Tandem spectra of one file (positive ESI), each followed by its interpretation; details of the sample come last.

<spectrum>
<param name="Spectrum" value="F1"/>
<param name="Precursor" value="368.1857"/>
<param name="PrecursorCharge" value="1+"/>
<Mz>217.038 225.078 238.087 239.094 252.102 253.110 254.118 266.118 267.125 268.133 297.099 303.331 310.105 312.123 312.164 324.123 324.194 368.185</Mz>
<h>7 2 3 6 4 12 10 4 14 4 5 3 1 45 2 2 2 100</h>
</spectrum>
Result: Composition C22H26NO4+; not identified further. (p = 0.99). RT = 295 s.
Assigned peaks: m/z 217.038 C11H7NO4+•; m/z 238.087 C15H12NO2+; m/z 252.102 C16H14NO2+; m/z 253.110 C16H15NO2+•; m/z 254.118 C16H16NO2+; m/z 266.118 C17H16NO2+; m/z 267.125 C17H17NO2+•; m/z 268.133 C17H18NO2+; m/z 297.099 C17H15NO4+•; m/z 312.123 C18H18NO4+ loss of C4H8; m/z 368.185 precursor
Possible structures for C22H25NO4 [M+H]+ (probability): CC1(C)CCN2CCC(C)(C)c3c2c1cc1cc(C=CC(=O)O)c(=O)oc31: 0.27; something else: 0.73

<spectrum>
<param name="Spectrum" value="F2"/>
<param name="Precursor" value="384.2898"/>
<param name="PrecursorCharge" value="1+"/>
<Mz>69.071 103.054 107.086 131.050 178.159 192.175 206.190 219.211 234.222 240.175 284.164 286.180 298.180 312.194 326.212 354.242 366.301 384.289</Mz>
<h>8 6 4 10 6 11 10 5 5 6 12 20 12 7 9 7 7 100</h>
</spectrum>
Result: Composition C25H38NO2+; not identified further. (p = 0.90). RT = 296 s.
Assigned peaks: m/z 69.071 C5H9+; m/z 103.054 C8H7+; m/z 107.086 C8H11+; m/z 131.050 C9H7O+; m/z 178.159 C12H20N+; m/z 192.175 C13H22N+; m/z 206.190 C14H24N+; m/z 219.211 C16H27+; m/z 234.222 C16H28N+; m/z 240.175 C17H22N+; m/z 284.164 C18H22NO2+; m/z 286.180 C18H24NO2+ loss of C7H14; m/z 298.180 C19H24NO2+ loss of C6H14; m/z 326.212 C21H28NO2+ loss of C4H10; m/z 384.289 precursor

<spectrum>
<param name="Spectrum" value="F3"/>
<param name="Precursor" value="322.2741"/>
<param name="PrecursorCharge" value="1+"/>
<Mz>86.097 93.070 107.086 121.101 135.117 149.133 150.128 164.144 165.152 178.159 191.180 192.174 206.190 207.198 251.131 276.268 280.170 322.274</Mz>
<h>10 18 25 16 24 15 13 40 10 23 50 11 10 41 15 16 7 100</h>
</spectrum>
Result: Likely formula C20H35NO2 ([M+H]+, ion C20H36NO2+). Likely class: Carboxylic acids and derivatives. (p = 0.98). RT = 297 s.
Assigned peaks: m/z 86.097 C5H12N+; m/z 93.070 C7H9+; m/z 107.086 C8H11+; m/z 121.101 C9H13+; m/z 135.117 C10H15+; m/z 149.133 C11H17+; m/z 150.128 C10H16N+; m/z 164.144 C11H18N+; m/z 178.159 C12H20N+; m/z 191.180 C14H23+; m/z 192.174 C13H22N+; m/z 206.190 C14H24N+; m/z 322.274 precursor

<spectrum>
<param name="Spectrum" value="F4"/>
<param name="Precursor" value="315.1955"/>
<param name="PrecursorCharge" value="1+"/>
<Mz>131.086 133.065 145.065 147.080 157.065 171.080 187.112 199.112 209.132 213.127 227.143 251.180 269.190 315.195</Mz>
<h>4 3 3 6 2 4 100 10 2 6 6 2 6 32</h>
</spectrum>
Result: Level 2: 1,4a-dimethyl-9-oxo-7-propan-2-yl-3,4,10,10a-tetrahydro-2H-phenanthrene-1-carboxylic acid | C20H26O3 | [M+H]+ | CC(C)c1ccc2c(c1)C(=O)CC1C(C)(C(=O)O)CCCC21C. Belongs to Lipids and lipid-like molecules / Prenol lipids. RT = 297 s.
Assigned peaks: m/z 131.086 C10H11+; m/z 145.065 C10H9O+; m/z 147.080 C10H11O+; m/z 171.080 C12H11O+; m/z 187.112 C13H15O+; m/z 199.112 C14H15O+; m/z 209.132 C16H17+; m/z 213.127 C15H17O+; m/z 227.143 C16H19O+ loss of C4H8O2; m/z 251.180 C19H23+ loss of CH2O2 + H2O; m/z 315.195 precursor

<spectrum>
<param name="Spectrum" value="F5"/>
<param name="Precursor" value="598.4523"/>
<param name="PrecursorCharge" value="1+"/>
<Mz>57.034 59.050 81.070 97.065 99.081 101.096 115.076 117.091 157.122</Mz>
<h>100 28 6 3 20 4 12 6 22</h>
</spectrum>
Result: Likely formula C30H60O10 ([M+NH4]+, ion C30H64NO10+). Likely class: Organooxygen compounds. (p = 0.95). RT = 299 s.
Assigned peaks: m/z 57.034 C3H5O+; m/z 59.050 C3H7O+; m/z 81.070 C6H9+; m/z 99.081 C6H11O+; m/z 115.076 C6H11O2+; m/z 117.091 C6H13O2+; m/z 157.122 C9H17O2+
Possible structures for C30H60O10 [M+NH4]+ (probability): C=CCOCC(C)OCC(C)OCC(C)OCC(C)OCC(C)OCC(C)OCC(C)OCC(C)OCC(C)O (in silico): 0.18; C=CCOC(C)COC(C)COC(C)COC(C)COC(C)COC(C)COC(C)COC(C)COC(C)CO (in silico): 0.05; something else: 0.77

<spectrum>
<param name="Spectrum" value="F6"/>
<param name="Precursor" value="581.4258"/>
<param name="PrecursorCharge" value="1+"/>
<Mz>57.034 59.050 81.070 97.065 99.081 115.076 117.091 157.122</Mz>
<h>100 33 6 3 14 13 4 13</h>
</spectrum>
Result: Composition C30H61O10+; not identified further. Likely class: Organooxygen compounds. (p = 0.96). RT = 299 s.
Assigned peaks: m/z 57.034 C3H5O+; m/z 59.050 C3H7O+; m/z 81.070 C6H9+; m/z 99.081 C6H11O+; m/z 115.076 C6H11O2+; m/z 157.122 C9H17O2+

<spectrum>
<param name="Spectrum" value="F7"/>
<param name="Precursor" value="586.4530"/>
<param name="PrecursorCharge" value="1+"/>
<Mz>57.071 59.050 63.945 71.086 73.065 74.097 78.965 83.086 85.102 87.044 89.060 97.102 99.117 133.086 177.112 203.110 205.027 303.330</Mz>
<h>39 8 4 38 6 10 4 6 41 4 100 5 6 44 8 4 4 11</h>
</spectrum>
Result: Composition C29H64NO10+; not identified further. Likely class: Organooxygen compounds. (p = 1.00). RT = 300 s.
Assigned peaks: m/z 57.071 C4H9+; m/z 59.050 C3H7O+; m/z 71.086 C5H11+; m/z 73.065 C4H9O+; m/z 83.086 C6H11+; m/z 85.102 C6H13+; m/z 87.044 C4H7O2+; m/z 89.060 C4H9O2+; m/z 97.102 C7H13+; m/z 99.117 C7H15+; m/z 133.086 C6H13O3+; m/z 177.112 C8H17O4+

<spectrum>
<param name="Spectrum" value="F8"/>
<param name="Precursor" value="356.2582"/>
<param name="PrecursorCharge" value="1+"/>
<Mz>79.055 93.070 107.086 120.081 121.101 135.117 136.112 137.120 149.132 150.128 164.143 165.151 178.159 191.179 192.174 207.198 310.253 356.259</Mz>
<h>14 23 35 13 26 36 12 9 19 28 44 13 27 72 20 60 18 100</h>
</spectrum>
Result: Composition C23H34NO2+; not identified further. (p = 0.99). RT = 302 s.
Assigned peaks: m/z 79.055 C6H7+; m/z 93.070 C7H9+; m/z 107.086 C8H11+; m/z 120.081 C8H10N+; m/z 121.101 C9H13+; m/z 135.117 C10H15+; m/z 136.112 C9H14N+; m/z 149.132 C11H17+; m/z 150.128 C10H16N+; m/z 164.143 C11H18N+; m/z 178.159 C12H20N+; m/z 191.179 C14H23+; m/z 192.174 C13H22N+; m/z 356.259 precursor

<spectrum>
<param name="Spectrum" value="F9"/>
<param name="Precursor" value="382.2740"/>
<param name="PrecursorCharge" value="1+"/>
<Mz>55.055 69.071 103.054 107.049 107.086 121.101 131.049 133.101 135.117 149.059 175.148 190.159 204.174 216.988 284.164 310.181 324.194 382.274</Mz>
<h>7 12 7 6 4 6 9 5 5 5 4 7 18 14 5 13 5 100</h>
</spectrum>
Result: Composition C25H36NO2+; not identified further. (p = 0.98). RT = 304 s.
Assigned peaks: m/z 55.055 C4H7+; m/z 69.071 C5H9+; m/z 103.054 C8H7+; m/z 107.049 C7H7O+; m/z 107.086 C8H11+; m/z 121.101 C9H13+; m/z 131.049 C9H7O+; m/z 133.101 C10H13+; m/z 135.117 C10H15+; m/z 149.059 C9H9O2+; m/z 175.148 C13H19+; m/z 190.159 C13H20N+; m/z 204.174 C14H22N+; m/z 310.181 C20H24NO2+ loss of C5H12; m/z 382.274 precursor

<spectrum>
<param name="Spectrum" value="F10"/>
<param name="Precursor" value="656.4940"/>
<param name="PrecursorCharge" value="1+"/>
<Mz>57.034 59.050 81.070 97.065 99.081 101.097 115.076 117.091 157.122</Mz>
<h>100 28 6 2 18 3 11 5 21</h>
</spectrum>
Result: Likely formula C33H66O11 ([M+NH4]+, ion C33H70NO11+). Likely class: Organooxygen compounds. (p = 0.96). RT = 307 s.
Assigned peaks: m/z 57.034 C3H5O+; m/z 59.050 C3H7O+; m/z 81.070 C6H9+; m/z 99.081 C6H11O+; m/z 115.076 C6H11O2+; m/z 117.091 C6H13O2+; m/z 157.122 C9H17O2+
Possible structures for C33H66O11 [M+NH4]+ (probability): C=CCOCC(C)OCC(C)OCC(C)OCC(C)OCC(C)OCC(C)OCC(C)OCC(C)OCC(C)OCC(C)O (in silico): 0.10; C=CCOC(C)COC(C)COC(C)COC(C)COC(C)COC(C)COC(C)COC(C)COC(C)COC(C)CO (in silico): 0.08; CCC(C)(C)C(=O)OCC(C)OCC(C)OCC(C)OCC(C)OCC(C)OCC(C)OCC(C)OCC(C)OCC(C)O: 0.03; C=CCOCCCOCCCOCCCOCCCOCCCOCCCOCCCOCCCOCCCOCC(C)O: 0.03; something else: 0.76

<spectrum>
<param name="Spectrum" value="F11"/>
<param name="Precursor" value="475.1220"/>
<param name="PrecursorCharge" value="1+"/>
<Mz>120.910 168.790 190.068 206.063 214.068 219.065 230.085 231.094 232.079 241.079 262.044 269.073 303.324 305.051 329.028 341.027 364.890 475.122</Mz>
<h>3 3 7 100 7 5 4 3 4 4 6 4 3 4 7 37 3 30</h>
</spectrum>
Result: No annotation. RT = 308 s

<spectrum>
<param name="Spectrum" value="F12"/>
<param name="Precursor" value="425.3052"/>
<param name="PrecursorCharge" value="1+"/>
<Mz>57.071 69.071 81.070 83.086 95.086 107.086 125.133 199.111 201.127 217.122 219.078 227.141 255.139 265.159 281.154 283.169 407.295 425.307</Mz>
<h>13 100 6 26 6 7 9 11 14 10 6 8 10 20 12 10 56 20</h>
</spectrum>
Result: Composition C28H41O3+; not identified further. (p = 0.99). RT = 311 s.
Assigned peaks: m/z 57.071 C4H9+; m/z 69.071 C5H9+; m/z 81.070 C6H9+; m/z 83.086 C6H11+; m/z 95.086 C7H11+; m/z 107.086 C8H11+; m/z 125.133 C9H17+; m/z 199.111 C14H15O+; m/z 201.127 C14H17O+; m/z 217.122 C14H17O2+; m/z 255.139 C17H19O2+; m/z 265.159 C19H21O+; m/z 281.154 C19H21O2+; m/z 407.295 C28H39O2+ loss of H2O; m/z 425.307 precursor

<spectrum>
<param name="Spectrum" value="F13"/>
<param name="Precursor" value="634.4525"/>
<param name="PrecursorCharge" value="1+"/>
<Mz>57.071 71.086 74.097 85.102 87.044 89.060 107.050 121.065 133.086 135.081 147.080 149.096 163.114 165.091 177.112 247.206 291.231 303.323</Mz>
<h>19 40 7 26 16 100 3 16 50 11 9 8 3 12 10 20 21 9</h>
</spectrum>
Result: Composition C33H64NO10+; not identified further. (p = 1.00). RT = 313 s.
Assigned peaks: m/z 57.071 C4H9+; m/z 71.086 C5H11+; m/z 85.102 C6H13+; m/z 87.044 C4H7O2+; m/z 89.060 C4H9O2+; m/z 121.065 C8H9O+; m/z 133.086 C6H13O3+; m/z 135.081 C9H11O+; m/z 147.080 C10H11O+; m/z 149.096 C10H13O+; m/z 165.091 C10H13O2+; m/z 177.112 C8H17O4+; m/z 247.206 C17H27O+

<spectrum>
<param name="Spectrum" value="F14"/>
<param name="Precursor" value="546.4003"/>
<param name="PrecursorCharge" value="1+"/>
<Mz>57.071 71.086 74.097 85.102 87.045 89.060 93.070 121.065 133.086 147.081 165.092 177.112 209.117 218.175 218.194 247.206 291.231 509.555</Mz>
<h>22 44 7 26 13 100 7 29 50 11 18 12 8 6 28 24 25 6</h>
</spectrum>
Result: Likely formula C29H52O8 ([M+NH4]+, ion C29H56NO8+). Likely class: Phenol ethers. (p = 0.97). RT = 314 s.
Assigned peaks: m/z 57.071 C4H9+; m/z 71.086 C5H11+; m/z 85.102 C6H13+; m/z 87.045 C4H7O2+; m/z 93.070 C7H9+; m/z 121.065 C8H9O+; m/z 147.081 C10H11O+; m/z 165.092 C10H13O2+; m/z 209.117 C12H17O3+; m/z 218.175 C11H24NO3+; m/z 247.206 C17H27O+
Possible structures for C29H52O8 [M+NH4]+ (probability): CCCCCCCCCc1ccc(OCCOCCOCCOCCOCCOCCOCCO)cc1: 0.49; CCCCCCC(C)(C)c1ccc(OCCOCCOCCOCCOCCOCCOCCO)cc1: 0.06; CCC(C)CCC(CC)c1ccc(OCCOCCOCCOCCOCCOCCOCCO)cc1: 0.05; CC(C)CCCCCCc1ccc(OCCOCCOCCOCCOCCOCCOCCO)cc1: 0.03; something else: 0.37

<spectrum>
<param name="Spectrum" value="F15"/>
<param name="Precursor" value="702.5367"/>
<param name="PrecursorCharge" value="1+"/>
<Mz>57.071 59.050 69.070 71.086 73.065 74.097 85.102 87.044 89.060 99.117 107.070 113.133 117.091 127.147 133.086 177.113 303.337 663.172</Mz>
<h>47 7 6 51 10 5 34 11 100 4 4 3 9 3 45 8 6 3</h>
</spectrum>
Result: Likely formula C35H72O12 ([M+NH4]+, ion C35H76NO12+). Likely class: Organooxygen compounds. (p = 0.95). RT = 315 s.
Assigned peaks: m/z 57.071 C4H9+; m/z 59.050 C3H7O+; m/z 69.070 C5H9+; m/z 71.086 C5H11+; m/z 73.065 C4H9O+; m/z 85.102 C6H13+; m/z 87.044 C4H7O2+; m/z 89.060 C4H9O2+; m/z 99.117 C7H15+; m/z 117.091 C6H13O2+; m/z 133.086 C6H13O3+; m/z 177.113 C8H17O4+
Possible structures for C35H72O12 [M+NH4]+ (probability): CCCCCCCCCCCCCOCCOCCOCCOCCOCCOCCOCCOCCOCCOCCOCCO: 0.30; CC(C)CCCCCCCCCCOCCOCCOCCOCCOCCOCCOCCOCCOCCOCCOCCO: 0.08; something else: 0.62

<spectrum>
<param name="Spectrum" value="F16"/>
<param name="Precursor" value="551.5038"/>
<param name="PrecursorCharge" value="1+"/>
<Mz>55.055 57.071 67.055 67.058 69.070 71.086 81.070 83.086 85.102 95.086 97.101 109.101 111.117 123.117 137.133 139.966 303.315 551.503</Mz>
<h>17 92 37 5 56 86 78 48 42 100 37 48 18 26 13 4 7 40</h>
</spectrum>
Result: Composition C35H67O4+; not identified further. Likely class: Glycerolipids. (p = 1.00). RT = 316 s.
Assigned peaks: m/z 55.055 C4H7+; m/z 57.071 C4H9+; m/z 67.055 C5H7+; m/z 69.070 C5H9+; m/z 71.086 C5H11+; m/z 81.070 C6H9+; m/z 83.086 C6H11+; m/z 85.102 C6H13+; m/z 95.086 C7H11+; m/z 97.101 C7H13+; m/z 109.101 C8H13+; m/z 111.117 C8H15+; m/z 123.117 C9H15+; m/z 137.133 C10H17+; m/z 551.503 precursor

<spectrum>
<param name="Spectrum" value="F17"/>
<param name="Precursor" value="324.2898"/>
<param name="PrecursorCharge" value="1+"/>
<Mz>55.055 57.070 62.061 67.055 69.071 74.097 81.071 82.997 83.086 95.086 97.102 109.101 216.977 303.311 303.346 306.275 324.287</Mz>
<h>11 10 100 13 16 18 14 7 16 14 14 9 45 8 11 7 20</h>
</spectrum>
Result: N-acylethanolamine; NAE 18:2; C20H37NO2; [M+H]+. RT = 317 s.
Assigned peaks: m/z 55.055 C4H7+; m/z 57.070 C4H9+; m/z 62.061 C2H8NO+; m/z 67.055 C5H7+; m/z 69.071 C5H9+; m/z 74.097 C4H12N+; m/z 81.071 C6H9+; m/z 83.086 C6H11+; m/z 95.086 C7H11+; m/z 97.102 C7H13+; m/z 109.101 C8H13+; m/z 324.287 precursor

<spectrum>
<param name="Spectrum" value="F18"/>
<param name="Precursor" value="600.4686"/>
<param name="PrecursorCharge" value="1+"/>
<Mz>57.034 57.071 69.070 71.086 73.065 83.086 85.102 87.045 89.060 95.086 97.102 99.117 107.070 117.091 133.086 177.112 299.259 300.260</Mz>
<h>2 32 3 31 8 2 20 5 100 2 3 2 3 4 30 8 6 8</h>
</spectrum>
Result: C30H62O10, seen as [M+NH4]+. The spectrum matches Polidocanol, CCCCCCCCCCCCOCCOCCOCCOCCOCCOCCOCCOCCOCCO (MSI level 2). Branching and double-bond position are not determined by this spectrum. Compound class: Organic oxygen compounds > Organooxygen compounds. RT = 317 s.
Assigned peaks: m/z 57.071 C4H9+; m/z 69.070 C5H9+; m/z 71.086 C5H11+; m/z 73.065 C4H9O+; m/z 83.086 C6H11+; m/z 85.102 C6H13+; m/z 87.045 C4H7O2+; m/z 89.060 C4H9O2+; m/z 97.102 C7H13+; m/z 99.117 C7H15+; m/z 107.070 C4H11O3+; m/z 117.091 C6H13O2+; m/z 133.086 C6H13O3+; m/z 177.112 C8H17O4+

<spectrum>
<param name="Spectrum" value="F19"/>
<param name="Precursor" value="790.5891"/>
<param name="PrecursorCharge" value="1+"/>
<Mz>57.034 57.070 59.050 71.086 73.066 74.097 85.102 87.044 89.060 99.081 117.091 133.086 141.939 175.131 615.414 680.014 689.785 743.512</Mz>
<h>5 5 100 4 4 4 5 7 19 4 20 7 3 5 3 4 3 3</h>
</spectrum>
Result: Likely formula C39H80O14 ([M+NH4]+, ion C39H84NO14+). Likely class: Organooxygen compounds. (p = 0.92). RT = 323 s.
Assigned peaks: m/z 57.034 C3H5O+; m/z 57.070 C4H9+; m/z 59.050 C3H7O+; m/z 73.066 C4H9O+; m/z 85.102 C6H13+; m/z 87.044 C4H7O2+; m/z 89.060 C4H9O2+; m/z 117.091 C6H13O2+; m/z 133.086 C6H13O3+
Possible structures for C39H80O14 [M+NH4]+ (probability): CC(O)COC(C)COC(C)COC(C)COC(C)COC(C)COC(C)COC(C)COC(C)COC(C)COC(C)COC(C)COC(C)CO: 0.51; something else: 0.49

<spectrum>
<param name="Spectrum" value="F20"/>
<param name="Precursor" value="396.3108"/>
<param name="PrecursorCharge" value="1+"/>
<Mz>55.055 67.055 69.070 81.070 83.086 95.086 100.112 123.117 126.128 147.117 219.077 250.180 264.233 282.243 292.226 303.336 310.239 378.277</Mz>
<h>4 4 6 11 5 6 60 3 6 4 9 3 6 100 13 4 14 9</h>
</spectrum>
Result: Composition C23H42NO4+; not identified further. (p = 0.97). RT = 323 s.
Assigned peaks: m/z 55.055 C4H7+; m/z 67.055 C5H7+; m/z 69.070 C5H9+; m/z 81.070 C6H9+; m/z 83.086 C6H11+; m/z 95.086 C7H11+; m/z 100.112 C6H14N+; m/z 126.128 C8H16N+; m/z 147.117 C11H15+; m/z 264.233 C17H30NO+; m/z 282.243 C17H32NO2+; m/z 310.239 C18H32NO3+ loss of C5H10O

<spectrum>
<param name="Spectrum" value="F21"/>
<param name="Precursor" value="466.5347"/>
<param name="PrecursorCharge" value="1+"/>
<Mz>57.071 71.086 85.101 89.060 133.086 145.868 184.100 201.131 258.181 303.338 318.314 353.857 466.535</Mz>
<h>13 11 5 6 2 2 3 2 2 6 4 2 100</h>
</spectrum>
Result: Composition C32H68N+; not identified further. Likely class: Organonitrogen compounds. (p = 0.95). RT = 324 s.
Assigned peaks: m/z 57.071 C4H9+; m/z 71.086 C5H11+; m/z 85.101 C6H13+; m/z 466.535 precursor

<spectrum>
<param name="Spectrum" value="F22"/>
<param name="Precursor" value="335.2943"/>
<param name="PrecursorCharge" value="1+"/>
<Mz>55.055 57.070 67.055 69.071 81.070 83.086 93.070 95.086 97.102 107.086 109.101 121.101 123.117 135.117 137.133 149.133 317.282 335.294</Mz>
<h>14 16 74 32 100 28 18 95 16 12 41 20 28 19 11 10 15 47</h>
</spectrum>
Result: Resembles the [M+H-H2O]+ spectrum of FA 18:2;O (m/z 279.2319); the precursor differs by +C4H8. (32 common, 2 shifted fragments) That gives C22H39O2+. Most simply C4H8 more (longer chain), position undetermined. RT = 327 s.
Assigned peaks: m/z 55.055 C4H7+; m/z 57.070 C4H9+; m/z 67.055 C5H7+; m/z 69.071 C5H9+; m/z 81.070 C6H9+; m/z 83.086 C6H11+; m/z 93.070 C7H9+; m/z 95.086 C7H11+; m/z 97.102 C7H13+; m/z 107.086 C8H11+; m/z 109.101 C8H13+; m/z 121.101 C9H13+; m/z 123.117 C9H15+; m/z 135.117 C10H15+; m/z 137.133 C10H17+; m/z 149.133 C11H17+; m/z 335.294 precursor

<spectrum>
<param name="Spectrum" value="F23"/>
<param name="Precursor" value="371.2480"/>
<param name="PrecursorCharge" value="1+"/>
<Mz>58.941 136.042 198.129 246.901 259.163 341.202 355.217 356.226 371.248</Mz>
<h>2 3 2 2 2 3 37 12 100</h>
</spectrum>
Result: Composition C26H31N2+; not identified further. (p = 0.99). RT = 327 s.
Assigned peaks: m/z 198.129 C14H16N+; m/z 341.202 C24H25N2+ loss of C2H6; m/z 355.217 C25H27N2+ loss of CH4; m/z 356.226 C25H28N2+•; m/z 371.248 precursor

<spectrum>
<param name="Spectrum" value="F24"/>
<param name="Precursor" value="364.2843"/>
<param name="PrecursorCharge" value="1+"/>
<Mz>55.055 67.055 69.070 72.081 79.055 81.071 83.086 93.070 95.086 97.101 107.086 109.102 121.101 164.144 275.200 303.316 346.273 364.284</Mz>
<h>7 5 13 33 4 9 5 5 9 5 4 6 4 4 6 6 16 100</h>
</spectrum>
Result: Composition C22H38NO3+; not identified further. (p = 1.00). RT = 328 s.
Assigned peaks: m/z 55.055 C4H7+; m/z 67.055 C5H7+; m/z 69.070 C5H9+; m/z 72.081 C4H10N+; m/z 79.055 C6H7+; m/z 81.071 C6H9+; m/z 83.086 C6H11+; m/z 93.070 C7H9+; m/z 95.086 C7H11+; m/z 97.101 C7H13+; m/z 107.086 C8H11+; m/z 109.102 C8H13+; m/z 121.101 C9H13+; m/z 164.144 C11H18N+; m/z 364.284 precursor

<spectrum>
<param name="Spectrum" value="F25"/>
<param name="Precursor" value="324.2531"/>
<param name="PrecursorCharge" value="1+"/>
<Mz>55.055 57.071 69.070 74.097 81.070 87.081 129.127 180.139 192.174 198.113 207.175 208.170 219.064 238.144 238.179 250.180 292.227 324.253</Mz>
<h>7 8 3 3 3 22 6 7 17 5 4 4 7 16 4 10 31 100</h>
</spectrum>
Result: Composition C19H34NO3+; not identified further. (p = 1.00). RT = 330 s.
Assigned peaks: m/z 55.055 C4H7+; m/z 57.071 C4H9+; m/z 69.070 C5H9+; m/z 74.097 C4H12N+; m/z 81.070 C6H9+; m/z 87.081 C5H11O+; m/z 129.127 C8H17O+; m/z 180.139 C11H18NO+; m/z 192.174 C13H22N+; m/z 198.113 C10H16NO3+; m/z 207.175 C14H23O+; m/z 208.170 C13H22NO+; m/z 238.144 C13H20NO3+ loss of C6H14; m/z 250.180 C15H24NO2+ loss of C4H10O; m/z 292.227 C18H30NO2+ loss of CH4O; m/z 324.253 precursor

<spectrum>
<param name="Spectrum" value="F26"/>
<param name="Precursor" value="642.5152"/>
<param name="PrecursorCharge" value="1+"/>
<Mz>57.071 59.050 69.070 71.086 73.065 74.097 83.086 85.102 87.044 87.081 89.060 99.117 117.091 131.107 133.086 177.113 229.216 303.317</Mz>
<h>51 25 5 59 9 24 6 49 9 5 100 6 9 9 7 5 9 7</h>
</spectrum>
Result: Composition C33H72NO10+; not identified further. Likely class: Organooxygen compounds. (p = 0.98). RT = 330 s.
Assigned peaks: m/z 57.071 C4H9+; m/z 59.050 C3H7O+; m/z 69.070 C5H9+; m/z 71.086 C5H11+; m/z 73.065 C4H9O+; m/z 83.086 C6H11+; m/z 85.102 C6H13+; m/z 87.044 C4H7O2+; m/z 87.081 C5H11O+; m/z 89.060 C4H9O2+; m/z 99.117 C7H15+; m/z 117.091 C6H13O2+; m/z 131.107 C7H15O2+; m/z 133.086 C6H13O3+; m/z 177.113 C8H17O4+

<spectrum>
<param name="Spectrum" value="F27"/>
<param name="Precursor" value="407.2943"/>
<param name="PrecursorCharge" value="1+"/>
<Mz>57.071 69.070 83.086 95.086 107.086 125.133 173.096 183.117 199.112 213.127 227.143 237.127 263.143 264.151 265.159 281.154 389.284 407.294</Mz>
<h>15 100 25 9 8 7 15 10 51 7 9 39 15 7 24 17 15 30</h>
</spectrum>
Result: Composition C28H39O2+; not identified further. (p = 0.97). RT = 331 s.
Assigned peaks: m/z 57.071 C4H9+; m/z 69.070 C5H9+; m/z 83.086 C6H11+; m/z 95.086 C7H11+; m/z 107.086 C8H11+; m/z 125.133 C9H17+; m/z 173.096 C12H13O+; m/z 183.117 C14H15+; m/z 199.112 C14H15O+; m/z 213.127 C15H17O+; m/z 227.143 C16H19O+; m/z 237.127 C17H17O+; m/z 263.143 C19H19O+; m/z 265.159 C19H21O+; m/z 281.154 C19H21O2+; m/z 389.284 C28H37O+ loss of H2O; m/z 407.294 precursor

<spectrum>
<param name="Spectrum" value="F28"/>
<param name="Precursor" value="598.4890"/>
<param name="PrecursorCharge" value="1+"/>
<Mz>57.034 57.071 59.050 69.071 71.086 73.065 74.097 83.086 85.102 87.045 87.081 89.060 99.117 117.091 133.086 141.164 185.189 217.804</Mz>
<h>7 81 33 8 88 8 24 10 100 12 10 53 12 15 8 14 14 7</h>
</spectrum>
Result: Composition C31H68NO9+; not identified further. Likely class: Organooxygen compounds. (p = 0.91). RT = 332 s.
Assigned peaks: m/z 57.034 C3H5O+; m/z 57.071 C4H9+; m/z 59.050 C3H7O+; m/z 69.071 C5H9+; m/z 71.086 C5H11+; m/z 73.065 C4H9O+; m/z 83.086 C6H11+; m/z 85.102 C6H13+; m/z 87.045 C4H7O2+; m/z 87.081 C5H11O+; m/z 99.117 C7H15+; m/z 117.091 C6H13O2+; m/z 141.164 C10H21+

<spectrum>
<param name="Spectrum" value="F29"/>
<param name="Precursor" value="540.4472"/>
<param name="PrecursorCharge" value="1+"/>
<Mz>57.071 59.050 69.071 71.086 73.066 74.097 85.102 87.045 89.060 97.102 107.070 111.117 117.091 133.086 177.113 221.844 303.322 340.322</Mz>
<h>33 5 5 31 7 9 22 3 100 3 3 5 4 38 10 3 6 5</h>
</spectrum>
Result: Likely formula C28H58O8 ([M+NH4]+, ion C28H62NO8+). Likely class: Organooxygen compounds. (p = 0.97). RT = 334 s.
Assigned peaks: m/z 57.071 C4H9+; m/z 59.050 C3H7O+; m/z 69.071 C5H9+; m/z 71.086 C5H11+; m/z 73.066 C4H9O+; m/z 85.102 C6H13+; m/z 111.117 C8H15+
Possible structures for C28H58O8 [M+NH4]+ (probability): CCCCCCCCCCCCCCOCCOCCOCCOCCOCCOCCOCCO: 0.48; something else: 0.52

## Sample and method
Study organism: Staphylococcus
Mass spectrometer: Q Exactive HF
Preparation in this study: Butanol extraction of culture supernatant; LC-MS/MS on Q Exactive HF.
Study design: Butanol-extracted peptides from bacterial culture supernatants of Staphylococcus were analysed by non-targeted LC-MS/MS. The design includes heterologous expression of an antimicrobial peptide gene cluster and knockouts of individual cluster genes, plus cultures in different media.
Title: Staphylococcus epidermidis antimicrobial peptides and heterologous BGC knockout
Tags: Antimicrobial Peptides, Non-targeted Metabolomics
